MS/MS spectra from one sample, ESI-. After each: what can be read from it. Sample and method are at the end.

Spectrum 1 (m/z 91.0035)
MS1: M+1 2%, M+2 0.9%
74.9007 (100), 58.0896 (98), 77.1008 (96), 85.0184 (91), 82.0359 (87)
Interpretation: Not annotated. tR 7.1 min. Energy setting: 35.

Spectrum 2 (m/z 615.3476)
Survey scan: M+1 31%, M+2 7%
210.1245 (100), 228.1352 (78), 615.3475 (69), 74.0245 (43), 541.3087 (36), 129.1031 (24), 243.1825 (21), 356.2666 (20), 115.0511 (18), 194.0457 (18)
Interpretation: The ion is C26H47N8O9-. Class: Carboxylic acids and derivatives. tR 7.1 min. Energy setting: 35.
Assigned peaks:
  615.3475: C26H47N8O9- precursor
  541.3087: C23H41N8O7- loss of C3H6O2
  356.2666: C17H34N5O3-
  243.1825: C11H23N4O2-
  228.1352: C10H18N3O3-
  210.1245: C10H16N3O2-
  194.0457: C9H8NO4-
  129.1031: C6H13N2O-
  115.0511: C4H7N2O2-
  74.0245: C2H4NO2-

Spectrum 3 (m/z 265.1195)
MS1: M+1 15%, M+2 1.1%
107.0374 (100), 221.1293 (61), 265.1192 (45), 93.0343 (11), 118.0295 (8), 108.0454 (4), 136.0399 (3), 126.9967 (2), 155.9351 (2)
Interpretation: C13H17N2O4-; most likely C13H18N2O4 as [M-H]-. No structure assigned. tR 7.2 min. Energy setting: 35.
Chance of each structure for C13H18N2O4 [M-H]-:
  CC(C)CC(N)C(=O)Nc1ccc(O)c(C(=O)O)c1 (0.14)
  CCC(C)C(N)C(=O)Nc1ccc(O)c(C(=O)O)c1 (0.14)
  something else (0.72)
Assigned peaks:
  265.1192: C13H17N2O4- precursor
  221.1293: C12H17N2O2- loss of CO2
  118.0295: C7H4NO-
  108.0454: C6H6NO-
  107.0374: C6H5NO-•
  93.0343: C6H5O-

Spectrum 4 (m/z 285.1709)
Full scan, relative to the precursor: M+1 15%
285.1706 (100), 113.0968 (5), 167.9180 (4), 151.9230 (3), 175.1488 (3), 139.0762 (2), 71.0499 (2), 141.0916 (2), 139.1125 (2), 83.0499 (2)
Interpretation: C15H25O5-; most likely C15H26O5 as [M-H]-. No structure assigned. tR 7.2 min. Energy setting: 35.
Assigned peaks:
  285.1706: C15H25O5- precursor
  175.1488: C13H19-
  141.0916: C8H13O2-
  139.1125: C9H15O-
  139.0762: C8H11O2-
  113.0968: C7H13O-
  83.0499: C5H7O-
  71.0499: C4H7O-

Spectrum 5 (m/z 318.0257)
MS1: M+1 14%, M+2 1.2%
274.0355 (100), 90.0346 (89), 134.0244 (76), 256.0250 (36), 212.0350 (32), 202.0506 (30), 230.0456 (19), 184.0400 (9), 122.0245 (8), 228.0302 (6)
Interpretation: C14H8NO8-; most likely C14H9NO8 as [M-H]-. No structure assigned. tR 7.2 min. Energy setting: 35.
Assigned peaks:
  274.0355: C13H8NO6- loss of CO2
  230.0456: C12H8NO4- loss of C2O4
  202.0506: C11H8NO3-
  184.0400: C11H6NO2-
  134.0244: C7H4NO2-
  122.0245: C6H4NO2-
  90.0346: C6H4N-

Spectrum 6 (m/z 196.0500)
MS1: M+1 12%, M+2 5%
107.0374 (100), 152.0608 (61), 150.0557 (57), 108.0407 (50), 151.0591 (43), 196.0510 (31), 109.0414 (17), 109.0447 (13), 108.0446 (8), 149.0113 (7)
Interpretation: No confident match or formula. tR 7.3 min. Energy setting: 35.

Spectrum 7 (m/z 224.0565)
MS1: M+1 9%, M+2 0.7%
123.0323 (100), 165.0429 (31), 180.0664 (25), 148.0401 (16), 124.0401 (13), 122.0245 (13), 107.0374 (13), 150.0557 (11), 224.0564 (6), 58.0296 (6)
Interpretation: C10H10NO5-; most likely C10H11NO5 as [M-H]-. No structure assigned. Class: Benzene and substituted derivatives. tR 7.4 min. Energy setting: 35.
Chance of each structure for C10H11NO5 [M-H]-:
  3-acetamido-4-hydroxy-5-methoxybenzoic acid, COc1cc(C(=O)O)cc(NC(C)=O)c1O (0.14)
  COc1c(O)cc(C(=O)O)cc1NC(C)=O (in silico) (0.07)
  COc1cc(O)c(C(=O)O)cc1NC(C)=O (in silico) (0.03)
  something else (0.76)
Assigned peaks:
  224.0564: C10H10NO5- precursor
  180.0664: C9H10NO3- loss of CO2
  165.0429: C8H7NO3-•
  150.0557: C8H8NO2- loss of C2H2O3
  148.0401: C8H6NO2- loss of C2H4O3
  124.0401: C6H6NO2-
  123.0323: C6H5NO2-•
  122.0245: C6H4NO2-
  107.0374: C6H5NO-•
  58.0296: C2H4NO-

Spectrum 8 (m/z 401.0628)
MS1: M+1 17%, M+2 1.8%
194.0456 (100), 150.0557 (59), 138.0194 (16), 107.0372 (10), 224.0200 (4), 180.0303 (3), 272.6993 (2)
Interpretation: Ion C18H13N2O9-; neutral C18H14N2O9, RDBE 13; structure open. tR 7.5 min. Energy setting: 35.
Assigned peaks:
  224.0200: C9H6NO6-
  194.0456: C9H8NO4-
  150.0557: C8H8NO2-
  138.0194: C6H4NO3-

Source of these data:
Source: Homo sapiens
MS platform: Thermo Fusion Tribrid Orbitrap
Run details: material: colon biopsy; clinical group: ulcerative colitis; treatment: after FMT-AID; factor: Post-FMT; chromatography: Reversed phase; ACQUITY UPLC CSH C18 (100 x 1 mm, 1.7 um)
Data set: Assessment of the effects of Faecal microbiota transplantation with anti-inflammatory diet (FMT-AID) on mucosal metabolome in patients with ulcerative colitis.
